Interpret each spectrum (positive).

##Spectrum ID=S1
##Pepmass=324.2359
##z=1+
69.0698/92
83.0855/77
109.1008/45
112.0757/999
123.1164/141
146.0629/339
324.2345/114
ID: Best ion formula, uncertain: C19H34NOS+. Confidence 0.51. RT 3289 s.
Peaks:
  69.0698 C5H9+
  83.0855 C6H11+
  109.1008 C8H13+
  112.0757 C6H10NO+
  123.1164 C9H15+
  146.0629 C6H12NOS+
  324.2345 C19H34NOS+ (precursor)

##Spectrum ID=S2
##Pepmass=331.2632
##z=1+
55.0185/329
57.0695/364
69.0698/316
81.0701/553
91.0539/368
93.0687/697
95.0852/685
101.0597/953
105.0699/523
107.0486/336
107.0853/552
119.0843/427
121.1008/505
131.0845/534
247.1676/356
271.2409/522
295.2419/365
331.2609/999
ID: Composition C22H35O2+; not identified further. Confidence 0.99. RT 3310 s.
Peaks:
  55.0185 C3H3O+
  57.0695 C4H9+
  69.0698 C5H9+
  81.0701 C6H9+
  91.0539 C7H7+
  93.0687 C7H9+
  95.0852 C7H11+
  101.0597 C5H9O2+
  105.0699 C8H9+
  107.0486 C7H7O+
  107.0853 C8H11+
  119.0843 C9H11+
  121.1008 C9H13+
  131.0845 C10H11+
  247.1676 C16H23O2+ (loss of C6H12)
  271.2409 C20H31+ (loss of C2H4O2)
  295.2419 C22H31+ (loss of 2 H2O)
  331.2609 C22H35O2+ (precursor)
Ranked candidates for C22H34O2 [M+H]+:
  CCCCCC=CC1(C=CCC=CCC=CCCCC(=O)O)CC1: 0.20
  CCCCCC=CCC=CC1(C=CCC=CCCCC(=O)O)CC1: 0.15
  CCCCCC=CCC=CC1CC1C=CCC=CCCCC(=O)O: 0.12
  CCCCCC=CCC=CCC=CC1(C=CCCCC(=O)O)CC1: 0.08
  none of these: 0.45

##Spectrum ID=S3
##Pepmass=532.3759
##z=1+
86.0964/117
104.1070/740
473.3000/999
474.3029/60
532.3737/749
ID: LPC O-18:0, C26H56NO6P, [M+Na]+ (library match). RT 3328 s.
Peaks:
  86.0964 C5H12N+
  104.1070 C5H14NO+
  473.3000 C23H47NaO6P+ (loss of C3H9N)
  532.3737 C26H56NNaO6P+ (precursor)

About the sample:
Organism: Homo sapiens
Mass spectrometer: 6545 Q-TOF LC/MS
Data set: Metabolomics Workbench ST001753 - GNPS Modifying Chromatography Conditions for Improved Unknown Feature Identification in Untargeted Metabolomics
